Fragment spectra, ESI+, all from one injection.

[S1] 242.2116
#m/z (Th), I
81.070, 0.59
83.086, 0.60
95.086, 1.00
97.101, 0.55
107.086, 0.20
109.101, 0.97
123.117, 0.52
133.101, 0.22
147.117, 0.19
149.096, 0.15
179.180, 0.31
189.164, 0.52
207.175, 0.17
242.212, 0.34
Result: Ion formula C14H28NO2+; adduct and structure open. tR 8.5 min.
Annotated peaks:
81.070 = C6H9+ (loss of C8H19NO2)
83.086 = C6H11+ (loss of C8H17NO2)
95.086 = C7H11+ (loss of C7H17NO2)
97.101 = C7H13+ (loss of C7H15NO2)
107.086 = C8H11+ (loss of C6H17NO2)
109.101 = C8H13+ (loss of C6H15NO2)
123.117 = C9H15+ (loss of C5H13NO2)
133.101 = C10H13+ (loss of C4H15NO2)
147.117 = C11H15+ (loss of C3H13NO2)
179.180 = C13H23+ (loss of CH5NO2)
189.164 = C14H21+ (loss of 2 H2O + NH3)
207.175 = C14H23O+ (loss of H2O + NH3)
242.212 = C14H28NO2+ (precursor)

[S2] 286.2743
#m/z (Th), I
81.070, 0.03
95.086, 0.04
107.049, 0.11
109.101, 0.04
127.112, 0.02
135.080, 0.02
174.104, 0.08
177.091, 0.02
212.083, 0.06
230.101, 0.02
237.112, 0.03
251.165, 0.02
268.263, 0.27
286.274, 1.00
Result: Ion formula C17H36NO2+; adduct and structure open. tR 8.3 min.
Annotated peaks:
81.070 = C6H9+
95.086 = C7H11+ (loss of C10H25NO2)
109.101 = C8H13+ (loss of C9H23NO2)
127.112 = C8H15O+ (loss of C9H21NO)
268.263 = C17H34NO+ (loss of H2O)
286.274 = C17H36NO2+ (precursor)

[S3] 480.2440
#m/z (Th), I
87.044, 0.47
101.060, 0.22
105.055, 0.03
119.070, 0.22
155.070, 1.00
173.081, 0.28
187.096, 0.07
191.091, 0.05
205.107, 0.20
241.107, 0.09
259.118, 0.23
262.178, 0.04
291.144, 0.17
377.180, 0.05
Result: C21H38NO11+; most likely C21H34O11 as [M+NH4]+. No structure assigned. tR 8.5 min.
Annotated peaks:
87.044 = C4H7O2+
101.060 = C5H9O2+
119.070 = C5H11O3+
155.070 = C8H11O3+
173.081 = C8H13O4+
187.096 = C9H15O4+
191.091 = C8H15O5+
205.107 = C9H17O5+
241.107 = C12H17O5+
259.118 = C12H19O6+
291.144 = C13H23O7+ (loss of C8H15NO4)
377.180 = C17H29O9+ (loss of C4H9NO2)
Ranked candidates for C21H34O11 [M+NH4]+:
COC(=O)CC(C)OC(=O)CC(C)OC(=O)CC(C)OC(=O)CC(C)OC(=O)CC(C)O (in silico) (18%)
other (82%)

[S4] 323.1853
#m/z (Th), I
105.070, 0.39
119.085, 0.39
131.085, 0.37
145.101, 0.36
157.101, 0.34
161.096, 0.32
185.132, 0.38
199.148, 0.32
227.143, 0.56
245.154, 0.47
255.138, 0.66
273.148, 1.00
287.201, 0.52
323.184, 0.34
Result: Ion formula C18H27O5+; adduct and structure open. tR 8.4 min.
Annotated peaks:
105.070 = C8H9+
119.085 = C9H11+
131.085 = C10H11+ (loss of C8H16O5)
145.101 = C11H13+ (loss of C7H14O5)
157.101 = C12H13+ (loss of C6H14O5)
161.096 = C11H13O+ (loss of C7H14O4)
185.132 = C14H17+ (loss of C4H10O5)
199.148 = C15H19+ (loss of C3H8O5)
227.143 = C16H19O+ (loss of C2H8O4)
245.154 = C16H21O2+ (loss of C2H6O3)
255.138 = C17H19O2+ (loss of CH8O3)
273.148 = C17H21O3+ (loss of CH6O2)
323.184 = C18H27O5+ (precursor)

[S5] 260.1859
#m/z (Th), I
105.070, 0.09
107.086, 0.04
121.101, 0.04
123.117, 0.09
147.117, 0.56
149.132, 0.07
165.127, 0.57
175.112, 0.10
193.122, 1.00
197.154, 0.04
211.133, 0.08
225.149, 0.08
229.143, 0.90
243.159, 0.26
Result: Ion formula C13H26NO4+; adduct and structure open. tR 8.4 min.
Annotated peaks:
105.070 = C8H9+ (loss of C5H17NO4)
121.101 = C9H13+ (loss of C4H13NO4)
123.117 = C9H15+ (loss of C4H11NO4)
147.117 = C11H15+ (loss of C2H11NO4)
149.132 = C11H17+ (loss of C2H9NO4)
165.127 = C11H17O+ (loss of C2H9NO3)
175.112 = C12H15O+ (loss of CH11NO3)
193.122 = C12H17O2+ (loss of CH9NO2)
211.133 = C12H19O3+ (loss of CH7NO)
225.149 = C13H21O3+ (loss of H2O + NH3)
229.143 = C12H21O4+ (loss of CH5N)
243.159 = C13H23O4+ (loss of NH3)

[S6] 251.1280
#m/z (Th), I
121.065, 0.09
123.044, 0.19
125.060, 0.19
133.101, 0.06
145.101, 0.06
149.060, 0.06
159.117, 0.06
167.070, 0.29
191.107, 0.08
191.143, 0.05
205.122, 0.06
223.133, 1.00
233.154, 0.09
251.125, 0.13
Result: Ion formula C14H19O4+; adduct and structure open. tR 8.6 min.
Annotated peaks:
121.065 = C8H9O+ (loss of C6H10O3)
123.044 = C7H7O2+ (loss of C7H12O2)
125.060 = C7H9O2+ (loss of C7H10O2)
133.101 = C10H13+ (loss of C4H6O4)
145.101 = C11H13+ (loss of C3H6O4)
149.060 = C9H9O2+ (loss of C5H10O2)
159.117 = C12H15+ (loss of C2H4O4)
167.070 = C9H11O3+ (loss of C5H8O)
191.107 = C12H15O2+ (loss of C2H4O2)
205.122 = C13H17O2+ (loss of CH2O2)
223.133 = C13H19O3+ (loss of CO)
251.125 = C14H19O4+ (precursor)

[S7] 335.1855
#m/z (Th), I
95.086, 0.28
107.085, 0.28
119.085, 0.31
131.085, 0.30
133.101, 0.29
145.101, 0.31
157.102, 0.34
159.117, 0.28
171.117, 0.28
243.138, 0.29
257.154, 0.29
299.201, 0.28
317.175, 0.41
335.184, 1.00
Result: Ion formula C19H27O5+; adduct and structure open. tR 8.5 min.
Annotated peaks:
95.086 = C7H11+
107.085 = C8H11+
119.085 = C9H11+
131.085 = C10H11+
133.101 = C10H13+
145.101 = C11H13+ (loss of C8H14O5)
157.102 = C12H13+ (loss of C7H14O5)
159.117 = C12H15+ (loss of C7H12O5)
171.117 = C13H15+ (loss of C6H12O5)
243.138 = C16H19O2+ (loss of C3H8O3)
257.154 = C17H21O2+ (loss of C2H6O3)
317.175 = C19H25O4+ (loss of H2O)
335.184 = C19H27O5+ (precursor)

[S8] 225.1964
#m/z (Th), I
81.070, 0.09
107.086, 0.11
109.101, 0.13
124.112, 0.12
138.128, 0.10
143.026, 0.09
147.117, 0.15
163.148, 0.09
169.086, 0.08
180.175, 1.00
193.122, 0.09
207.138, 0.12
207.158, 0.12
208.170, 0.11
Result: Ion formula C13H25N2O+; adduct and structure open. tR 8.2 min.
Annotated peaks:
81.070 = C6H9+ (loss of C7H16N2O)
107.086 = C8H11+ (loss of C5H14N2O)
109.101 = C8H13+ (loss of C5H12N2O)
124.112 = C8H14N+ (loss of C5H11NO)
138.128 = C9H16N+ (loss of C4H9NO)
147.117 = C11H15+ (loss of C2H10N2O)
163.148 = C12H19+ (loss of CH6N2O)
180.175 = C12H22N+ (loss of CH3NO)
208.170 = C13H22NO+ (loss of NH3)

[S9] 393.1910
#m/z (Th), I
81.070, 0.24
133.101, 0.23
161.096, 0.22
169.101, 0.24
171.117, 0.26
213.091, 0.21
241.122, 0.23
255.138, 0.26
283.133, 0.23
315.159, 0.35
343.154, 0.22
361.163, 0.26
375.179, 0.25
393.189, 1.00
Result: C21H29O7+; most likely C21H28O7 as [M+H]+. No structure assigned. tR 8.2 min.
Annotated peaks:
81.070 = C6H9+
133.101 = C10H13+
161.096 = C11H13O+
169.101 = C13H13+
171.117 = C13H15+
213.091 = C14H13O2+ (loss of C7H16O5)
241.122 = C16H17O2+ (loss of C5H12O5)
255.138 = C17H19O2+ (loss of C4H10O5)
283.133 = C18H19O3+ (loss of C3H10O4)
315.159 = C19H23O4+ (loss of C2H6O3)
343.154 = C20H23O5+ (loss of CH6O2)
361.163 = C20H25O6+ (loss of CH4O)
375.179 = C21H27O6+ (loss of H2O)
393.189 = C21H29O7+ (precursor)

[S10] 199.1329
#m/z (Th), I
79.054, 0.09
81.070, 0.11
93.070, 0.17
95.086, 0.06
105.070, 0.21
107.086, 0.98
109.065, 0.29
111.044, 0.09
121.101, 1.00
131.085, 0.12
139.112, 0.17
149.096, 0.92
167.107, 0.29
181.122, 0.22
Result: Ion formula C11H19O3+; adduct and structure open. tR 8.4 min.
Annotated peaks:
79.054 = C6H7+ (loss of C5H12O3)
81.070 = C6H9+ (loss of C5H10O3)
93.070 = C7H9+ (loss of C4H10O3)
95.086 = C7H11+ (loss of C4H8O3)
105.070 = C8H9+ (loss of C3H10O3)
107.086 = C8H11+ (loss of C3H8O3)
109.065 = C7H9O+ (loss of C4H10O2)
111.044 = C6H7O2+ (loss of C5H12O)
121.101 = C9H13+ (loss of C2H6O3)
131.085 = C10H11+ (loss of CH8O3)
139.112 = C9H15O+ (loss of C2H4O2)
149.096 = C10H13O+ (loss of CH6O2)
167.107 = C10H15O2+ (loss of CH4O)
181.122 = C11H17O2+ (loss of H2O)

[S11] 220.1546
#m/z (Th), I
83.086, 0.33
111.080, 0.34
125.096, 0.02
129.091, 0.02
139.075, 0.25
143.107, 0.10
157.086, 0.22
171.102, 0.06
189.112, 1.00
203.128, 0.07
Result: C10H22NO4+; most likely C10H18O4 as [M+NH4]+. No structure assigned. tR 8.2 min.
Annotated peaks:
83.086 = C6H11+ (loss of C4H11NO4)
111.080 = C7H11O+ (loss of C3H11NO3)
139.075 = C8H11O2+ (loss of C2H11NO2)
143.107 = C8H15O2+ (loss of C2H7NO2)
157.086 = C8H13O3+ (loss of C2H9NO)
171.102 = C9H15O3+ (loss of CH7NO)
189.112 = C9H17O4+ (loss of CH5N)
203.128 = C10H19O4+ (loss of NH3)
Ranked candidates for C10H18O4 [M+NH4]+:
Dimethyl suberate, COC(=O)CCCCCCC(=O)OC (43%)
COC(=O)CCCCCCCC(=O)O (4%)
Sebacic acid, O=C(O)CCCCCCCCC(=O)O (3%)
other (50%)

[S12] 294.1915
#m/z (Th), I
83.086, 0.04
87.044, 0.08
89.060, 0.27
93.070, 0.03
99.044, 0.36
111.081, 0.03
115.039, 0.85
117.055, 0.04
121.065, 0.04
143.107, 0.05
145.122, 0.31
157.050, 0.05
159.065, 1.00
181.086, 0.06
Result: C13H28NO6+; most likely C13H24O6 as [M+NH4]+. No structure assigned. tR 8.2 min.
Annotated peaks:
87.044 = C4H7O2+
89.060 = C4H9O2+
99.044 = C5H7O2+ (loss of C8H21NO4)
115.039 = C5H7O3+ (loss of C8H21NO3)
117.055 = C5H9O3+ (loss of C8H19NO3)
143.107 = C8H15O2+ (loss of C5H13NO4)
145.122 = C8H17O2+ (loss of C5H11NO4)
157.050 = C7H9O4+ (loss of C6H19NO2)
159.065 = C7H11O4+ (loss of C6H17NO2)
181.086 = C10H13O3+ (loss of C3H15NO3)

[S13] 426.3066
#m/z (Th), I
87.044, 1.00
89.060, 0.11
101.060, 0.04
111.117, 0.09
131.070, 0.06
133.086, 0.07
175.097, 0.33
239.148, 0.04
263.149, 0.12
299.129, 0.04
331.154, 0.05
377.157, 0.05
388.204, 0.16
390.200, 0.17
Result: C20H44NO8+; most likely C20H40O8 as [M+NH4]+. No structure assigned. tR 8.3 min.
Annotated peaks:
87.044 = C4H7O2+
89.060 = C4H9O2+
101.060 = C5H9O2+
111.117 = C8H15+
131.070 = C6H11O3+
133.086 = C6H13O3+
175.097 = C8H15O4+
239.148 = C10H23O6+ (loss of C10H21NO2)

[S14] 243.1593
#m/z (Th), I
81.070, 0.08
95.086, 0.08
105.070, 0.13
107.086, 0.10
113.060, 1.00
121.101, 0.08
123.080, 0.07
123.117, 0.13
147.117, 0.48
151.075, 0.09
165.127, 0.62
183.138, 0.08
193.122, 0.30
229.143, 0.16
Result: C13H23O4+; most likely C13H22O4 as [M+H]+. No structure assigned. tR 8.5 min.
Annotated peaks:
81.070 = C6H9+ (loss of C7H14O4)
95.086 = C7H11+ (loss of C6H12O4)
105.070 = C8H9+ (loss of C5H14O4)
107.086 = C8H11+ (loss of C5H12O4)
113.060 = C6H9O2+ (loss of C7H14O2)
121.101 = C9H13+ (loss of C4H10O4)
123.080 = C8H11O+ (loss of C5H12O3)
123.117 = C9H15+ (loss of C4H8O4)
147.117 = C11H15+ (loss of C2H8O4)
165.127 = C11H17O+ (loss of C2H6O3)
183.138 = C11H19O2+ (loss of C2H4O2)
193.122 = C12H17O2+ (loss of CH6O2)
229.143 = C12H21O4+ (loss of CH2)

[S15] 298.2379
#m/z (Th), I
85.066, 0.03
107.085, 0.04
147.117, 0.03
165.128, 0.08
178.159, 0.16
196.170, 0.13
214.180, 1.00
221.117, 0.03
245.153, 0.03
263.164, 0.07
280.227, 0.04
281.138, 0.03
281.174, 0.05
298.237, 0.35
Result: Ion formula C17H32NO3+; adduct and structure open. tR 8.5 min.
Annotated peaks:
165.128 = C11H17O+ (loss of C6H15NO2)
178.159 = C12H20N+ (loss of C5H12O3)
196.170 = C12H22NO+ (loss of C5H10O2)
214.180 = C12H24NO2+ (loss of C5H8O)
280.227 = C17H30NO2+ (loss of H2O)
298.237 = C17H32NO3+ (precursor)

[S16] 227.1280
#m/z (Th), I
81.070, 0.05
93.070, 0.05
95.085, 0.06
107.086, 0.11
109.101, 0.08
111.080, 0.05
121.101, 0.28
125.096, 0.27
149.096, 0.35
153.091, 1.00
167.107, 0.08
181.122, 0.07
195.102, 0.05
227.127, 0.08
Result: C12H19O4+; most likely C12H18O4 as [M+H]+. No structure assigned. tR 8.4 min.
Annotated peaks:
81.070 = C6H9+ (loss of C6H10O4)
93.070 = C7H9+ (loss of C5H10O4)
95.085 = C7H11+ (loss of C5H8O4)
107.086 = C8H11+ (loss of C4H8O4)
109.101 = C8H13+ (loss of C4H6O4)
111.080 = C7H11O+ (loss of C5H8O3)
121.101 = C9H13+ (loss of C3H6O4)
125.096 = C8H13O+ (loss of C4H6O3)
149.096 = C10H13O+ (loss of C2H6O3)
153.091 = C9H13O2+ (loss of C3H6O2)
167.107 = C10H15O2+ (loss of C2H4O2)
181.122 = C11H17O2+ (loss of CH2O2)
195.102 = C11H15O3+ (loss of CH4O)
227.127 = C12H19O4+ (precursor)

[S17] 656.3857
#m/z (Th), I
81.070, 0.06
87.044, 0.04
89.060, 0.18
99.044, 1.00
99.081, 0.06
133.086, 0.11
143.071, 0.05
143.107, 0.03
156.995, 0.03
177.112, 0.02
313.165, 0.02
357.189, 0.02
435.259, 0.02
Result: C30H58NO14+; most likely C30H54O14 as [M+NH4]+. No structure assigned. tR 8.5 min.
Annotated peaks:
81.070 = C6H9+
87.044 = C4H7O2+
89.060 = C4H9O2+
99.044 = C5H7O2+
99.081 = C6H11O+
133.086 = C6H13O3+
143.071 = C7H11O3+

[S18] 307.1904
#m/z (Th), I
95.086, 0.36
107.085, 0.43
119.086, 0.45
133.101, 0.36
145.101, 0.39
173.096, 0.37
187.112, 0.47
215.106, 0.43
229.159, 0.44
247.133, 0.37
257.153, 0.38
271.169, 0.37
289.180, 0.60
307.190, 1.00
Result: Ion formula C18H27O4+; adduct and structure open. tR 8.6 min.
Annotated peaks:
95.086 = C7H11+
107.085 = C8H11+
119.086 = C9H11+ (loss of C9H16O4)
133.101 = C10H13+ (loss of C8H14O4)
145.101 = C11H13+ (loss of C7H14O4)
173.096 = C12H13O+ (loss of C6H14O3)
187.112 = C13H15O+ (loss of C5H12O3)
229.159 = C16H21O+ (loss of C2H6O3)
247.133 = C15H19O3+ (loss of C3H8O)
257.153 = C17H21O2+ (loss of CH6O2)
271.169 = C18H23O2+ (loss of 2 H2O)
289.180 = C18H25O3+ (loss of H2O)
307.190 = C18H27O4+ (precursor)

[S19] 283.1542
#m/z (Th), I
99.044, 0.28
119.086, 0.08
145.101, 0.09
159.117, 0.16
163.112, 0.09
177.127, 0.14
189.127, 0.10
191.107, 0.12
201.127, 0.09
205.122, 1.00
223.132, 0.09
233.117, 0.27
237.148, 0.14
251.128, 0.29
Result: Ion formula C15H23O5+; adduct and structure open. tR 8.2 min.
Annotated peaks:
99.044 = C5H7O2+ (loss of C10H16O3)
119.086 = C9H11+ (loss of C6H12O5)
145.101 = C11H13+ (loss of C4H10O5)
159.117 = C12H15+ (loss of C3H8O5)
163.112 = C11H15O+ (loss of C4H8O4)
177.127 = C12H17O+ (loss of C3H6O4)
189.127 = C13H17O+ (loss of C2H6O4)
191.107 = C12H15O2+ (loss of C3H8O3)
201.127 = C14H17O+ (loss of CH6O4)
205.122 = C13H17O2+ (loss of C2H6O3)
223.132 = C13H19O3+ (loss of C2H4O2)
233.117 = C14H17O3+ (loss of CH6O2)
237.148 = C14H21O3+ (loss of CH2O2)
251.128 = C14H19O4+ (loss of CH4O)

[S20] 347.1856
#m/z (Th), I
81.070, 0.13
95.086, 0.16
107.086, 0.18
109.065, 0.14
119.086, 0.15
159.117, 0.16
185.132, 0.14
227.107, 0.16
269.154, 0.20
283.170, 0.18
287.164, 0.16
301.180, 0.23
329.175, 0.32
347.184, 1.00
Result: Ion formula C20H27O5+; adduct and structure open. tR 8.3 min.
Annotated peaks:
81.070 = C6H9+
95.086 = C7H11+
107.086 = C8H11+
109.065 = C7H9O+
119.086 = C9H11+
159.117 = C12H15+ (loss of C8H12O5)
185.132 = C14H17+ (loss of C6H10O5)
227.107 = C15H15O2+ (loss of C5H12O3)
269.154 = C18H21O2+ (loss of C2H6O3)
283.170 = C19H23O2+ (loss of CH2O2 + H2O)
287.164 = C18H23O3+ (loss of C2H4O2)
301.180 = C19H25O3+ (loss of CH2O2)
329.175 = C20H25O4+ (loss of H2O)
347.184 = C20H27O5+ (precursor)

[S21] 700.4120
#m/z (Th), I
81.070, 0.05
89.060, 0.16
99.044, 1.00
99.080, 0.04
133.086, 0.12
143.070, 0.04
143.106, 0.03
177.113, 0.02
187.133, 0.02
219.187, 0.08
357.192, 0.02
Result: C32H62NO15+; most likely C32H58O15 as [M+NH4]+. No structure assigned. tR 8.5 min.
Annotated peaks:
81.070 = C6H9+
89.060 = C4H9O2+
99.044 = C5H7O2+
99.080 = C6H11O+
133.086 = C6H13O3+

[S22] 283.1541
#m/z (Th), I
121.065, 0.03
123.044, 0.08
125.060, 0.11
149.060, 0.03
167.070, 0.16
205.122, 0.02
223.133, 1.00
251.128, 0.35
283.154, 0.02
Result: Ion formula C15H23O5+; adduct and structure open. tR 8.6 min.
Annotated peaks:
123.044 = C7H7O2+ (loss of C8H16O3)
125.060 = C7H9O2+ (loss of C8H14O3)
167.070 = C9H11O3+ (loss of C6H12O2)
223.133 = C13H19O3+ (loss of C2H4O2)
251.128 = C14H19O4+ (loss of CH4O)
283.154 = C15H23O5+ (precursor)

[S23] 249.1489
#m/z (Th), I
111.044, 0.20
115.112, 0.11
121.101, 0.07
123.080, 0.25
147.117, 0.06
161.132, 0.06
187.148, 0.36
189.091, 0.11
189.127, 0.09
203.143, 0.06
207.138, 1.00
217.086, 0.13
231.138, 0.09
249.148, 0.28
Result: Ion formula C15H21O3+; adduct and structure open. tR 8.4 min.
Annotated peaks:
111.044 = C6H7O2+ (loss of C9H14O)
115.112 = C7H15O+ (loss of C8H6O2)
121.101 = C9H13+ (loss of C6H8O3)
123.080 = C8H11O+ (loss of C7H10O2)
147.117 = C11H15+ (loss of C4H6O3)
161.132 = C12H17+ (loss of C3H4O3)
187.148 = C14H19+ (loss of CH2O3)
189.091 = C12H13O2+ (loss of C3H8O)
189.127 = C13H17O+ (loss of C2H4O2)
203.143 = C14H19O+ (loss of CH2O2)
207.138 = C13H19O2+ (loss of C2H2O)
231.138 = C15H19O2+ (loss of H2O)
249.148 = C15H21O3+ (precursor)

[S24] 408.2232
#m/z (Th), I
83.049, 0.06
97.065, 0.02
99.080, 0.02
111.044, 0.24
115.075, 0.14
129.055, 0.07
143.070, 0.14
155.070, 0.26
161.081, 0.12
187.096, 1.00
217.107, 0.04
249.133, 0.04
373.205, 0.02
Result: C18H34NO9+; most likely C18H30O9 as [M+NH4]+. No structure assigned. tR 8.5 min.
Annotated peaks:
83.049 = C5H7O+
111.044 = C6H7O2+
115.075 = C6H11O2+
129.055 = C6H9O3+
143.070 = C7H11O3+
155.070 = C8H11O3+
161.081 = C7H13O4+
187.096 = C9H15O4+
217.107 = C10H17O5+ (loss of C8H17NO4)
249.133 = C11H21O6+ (loss of C7H13NO3)
Ranked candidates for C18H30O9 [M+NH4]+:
COC(=O)CCCCC(=O)OCCOCCOC(=O)CCCCC(=O)OC (in silico) (16%)
CCCC(C(=O)OC)C(=O)OCCOCCOC(=O)C(CCC)C(=O)OC (5%)
COC(=O)C(C(=O)OCCOCCOC(=O)C(C(=O)OC)C(C)C)C(C)C (5%)
other (74%)

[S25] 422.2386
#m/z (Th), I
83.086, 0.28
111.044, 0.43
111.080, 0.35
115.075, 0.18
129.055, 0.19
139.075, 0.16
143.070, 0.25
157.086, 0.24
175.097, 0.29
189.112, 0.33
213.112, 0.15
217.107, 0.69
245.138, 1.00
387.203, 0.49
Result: C19H36NO9+; most likely C19H32O9 as [M+NH4]+. No structure assigned. tR 8.6 min.
Annotated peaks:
83.086 = C6H11+
111.044 = C6H7O2+
111.080 = C7H11O+
115.075 = C6H11O2+
129.055 = C6H9O3+
139.075 = C8H11O2+
143.070 = C7H11O3+
157.086 = C8H13O3+
175.097 = C8H15O4+
189.112 = C9H17O4+
213.112 = C11H17O4+
217.107 = C10H17O5+
245.138 = C12H21O5+ (loss of C7H15NO4)

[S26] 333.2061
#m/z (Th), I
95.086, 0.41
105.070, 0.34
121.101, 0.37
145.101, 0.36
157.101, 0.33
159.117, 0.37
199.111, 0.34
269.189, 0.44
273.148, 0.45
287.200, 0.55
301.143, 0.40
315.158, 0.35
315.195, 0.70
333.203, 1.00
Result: Unassigned. tR 8.5 min.

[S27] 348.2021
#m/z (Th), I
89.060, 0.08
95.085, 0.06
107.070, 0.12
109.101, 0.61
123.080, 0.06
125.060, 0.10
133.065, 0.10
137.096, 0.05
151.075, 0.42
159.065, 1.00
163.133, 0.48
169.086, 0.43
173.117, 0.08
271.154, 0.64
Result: C16H30NO7+; most likely C16H26O7 as [M+NH4]+. No structure assigned. tR 8.4 min.
Annotated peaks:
89.060 = C4H9O2+
95.085 = C7H11+
107.070 = C4H11O3+
109.101 = C8H13+
123.080 = C8H11O+
125.060 = C7H9O2+
133.065 = C9H9O+
137.096 = C9H13O+
151.075 = C9H11O2+ (loss of C7H19NO5)
159.065 = C7H11O4+ (loss of C9H19NO3)
163.133 = C8H19O3+ (loss of C8H11NO4)
169.086 = C9H13O3+ (loss of C7H17NO4)
173.117 = C9H17O3+ (loss of C7H13NO4)
271.154 = C14H23O5+ (loss of C2H7NO2)

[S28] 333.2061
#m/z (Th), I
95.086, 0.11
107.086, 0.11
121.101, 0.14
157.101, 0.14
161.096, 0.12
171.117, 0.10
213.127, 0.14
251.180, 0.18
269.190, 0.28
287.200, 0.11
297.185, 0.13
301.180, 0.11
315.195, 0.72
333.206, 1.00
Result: C20H29O4+; most likely C20H28O4 as [M+H]+. No structure assigned. tR 8.2 min.
Annotated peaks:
95.086 = C7H11+
107.086 = C8H11+
121.101 = C9H13+
157.101 = C12H13+ (loss of C8H16O4)
161.096 = C11H13O+ (loss of C9H16O3)
171.117 = C13H15+ (loss of C7H14O4)
213.127 = C15H17O+ (loss of C5H12O3)
251.180 = C19H23+ (loss of CH6O4)
269.190 = C19H25O+ (loss of CH2O2 + H2O)
287.200 = C19H27O2+ (loss of CH2O2)
297.185 = C20H25O2+ (loss of 2 H2O)
301.180 = C19H25O3+ (loss of CH4O)
315.195 = C20H27O3+ (loss of H2O)
333.206 = C20H29O4+ (precursor)

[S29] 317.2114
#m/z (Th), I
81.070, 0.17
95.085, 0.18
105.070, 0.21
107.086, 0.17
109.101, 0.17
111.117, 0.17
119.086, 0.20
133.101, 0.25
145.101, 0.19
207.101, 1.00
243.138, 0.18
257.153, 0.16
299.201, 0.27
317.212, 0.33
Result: Ion formula C20H29O3+; adduct and structure open. tR 8.5 min.
Annotated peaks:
81.070 = C6H9+
95.085 = C7H11+
105.070 = C8H9+
107.086 = C8H11+
109.101 = C8H13+
111.117 = C8H15+
119.086 = C9H11+ (loss of C11H18O3)
133.101 = C10H13+ (loss of C10H16O3)
145.101 = C11H13+ (loss of C9H16O3)
207.101 = C12H15O3+ (loss of C8H14)
243.138 = C16H19O2+ (loss of C4H10O)
299.201 = C20H27O2+ (loss of H2O)
317.212 = C20H29O3+ (precursor)

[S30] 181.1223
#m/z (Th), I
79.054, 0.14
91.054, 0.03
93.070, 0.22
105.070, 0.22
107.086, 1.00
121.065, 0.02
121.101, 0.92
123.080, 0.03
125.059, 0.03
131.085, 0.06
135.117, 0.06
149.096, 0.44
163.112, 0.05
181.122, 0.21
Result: Ion formula C11H17O2+; adduct and structure open. tR 8.4 min.
Annotated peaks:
79.054 = C6H7+ (loss of C5H10O2)
93.070 = C7H9+ (loss of C4H8O2)
105.070 = C8H9+ (loss of C3H8O2)
107.086 = C8H11+ (loss of C3H6O2)
121.101 = C9H13+ (loss of C2H4O2)
131.085 = C10H11+ (loss of CH6O2)
135.117 = C10H15+ (loss of CH2O2)
149.096 = C10H13O+ (loss of CH4O)
163.112 = C11H15O+ (loss of H2O)
181.122 = C11H17O2+ (precursor)

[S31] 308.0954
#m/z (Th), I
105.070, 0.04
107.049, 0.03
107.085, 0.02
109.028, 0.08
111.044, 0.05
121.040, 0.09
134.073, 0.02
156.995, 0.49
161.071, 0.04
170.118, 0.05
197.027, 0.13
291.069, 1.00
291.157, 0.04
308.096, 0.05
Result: Ion formula C15H18NO4S+; adduct and structure open. tR 8.6 min.
Annotated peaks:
109.028 = C6H5O2+ (loss of C9H13NO2S)
111.044 = C6H7O2+ (loss of C9H11NO2S)
156.995 = C6H5O3S+ (loss of C9H13NO)
197.027 = C9H9O3S+ (loss of C6H9NO)
291.069 = C15H15O4S+ (loss of NH3)
308.096 = C15H18NO4S+ (precursor)

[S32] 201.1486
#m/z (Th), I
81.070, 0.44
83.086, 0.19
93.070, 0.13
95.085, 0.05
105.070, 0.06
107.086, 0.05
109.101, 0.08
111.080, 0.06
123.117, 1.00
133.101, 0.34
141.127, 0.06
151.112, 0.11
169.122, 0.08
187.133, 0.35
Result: Ion formula C11H21O3+; adduct and structure open. tR 8.5 min.
Annotated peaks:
81.070 = C6H9+ (loss of C5H12O3)
83.086 = C6H11+ (loss of C5H10O3)
93.070 = C7H9+ (loss of C4H12O3)
95.085 = C7H11+ (loss of C4H10O3)
105.070 = C8H9+ (loss of C3H12O3)
107.086 = C8H11+ (loss of C3H10O3)
109.101 = C8H13+ (loss of C3H8O3)
111.080 = C7H11O+ (loss of C4H10O2)
123.117 = C9H15+ (loss of C2H6O3)
133.101 = C10H13+ (loss of CH8O3)
141.127 = C9H17O+ (loss of C2H4O2)
151.112 = C10H15O+ (loss of CH6O2)
169.122 = C10H17O2+ (loss of CH4O)
187.133 = C10H19O3+ (loss of CH2)

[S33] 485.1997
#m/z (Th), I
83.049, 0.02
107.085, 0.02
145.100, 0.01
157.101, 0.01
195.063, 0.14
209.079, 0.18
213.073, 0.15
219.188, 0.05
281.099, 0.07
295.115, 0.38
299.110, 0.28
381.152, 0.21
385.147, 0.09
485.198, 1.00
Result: C21H34NaO11+; most likely C21H34O11 as [M+Na]+. No structure assigned. Class: Carboxylic acids and derivatives. tR 8.5 min.
Annotated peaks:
83.049 = C5H7O+
107.085 = C8H11+
195.063 = C8H12NaO4+
209.079 = C9H14NaO4+
213.073 = C8H14NaO5+
281.099 = C12H18NaO6+
295.115 = C13H20NaO6+ (loss of C8H14O5)
299.110 = C12H20NaO7+ (loss of C9H14O4)
381.152 = C17H26NaO8+ (loss of C4H8O3)
385.147 = C16H26NaO9+ (loss of C5H8O2)
485.198 = C21H34NaO11+ (precursor)
Ranked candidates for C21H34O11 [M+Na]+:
COC(=O)CC(C)OC(=O)CC(C)OC(=O)CC(C)OC(=O)CC(C)OC(=O)CC(C)O (in silico) (23%)
other (77%)

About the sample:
Source given for the study: environmental samples
Acquired on: Q Exactive
Preparation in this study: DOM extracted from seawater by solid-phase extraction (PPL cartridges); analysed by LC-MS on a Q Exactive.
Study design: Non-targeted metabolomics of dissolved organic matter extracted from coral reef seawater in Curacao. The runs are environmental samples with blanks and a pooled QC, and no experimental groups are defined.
This injection: method: Q Exactive LC-MS; setting: coral reef; extract: solid-phase extraction (PPL); material: coral reef seawater dissolved organic matter
Title: DOM - Curacao Coral Reef
MassIVE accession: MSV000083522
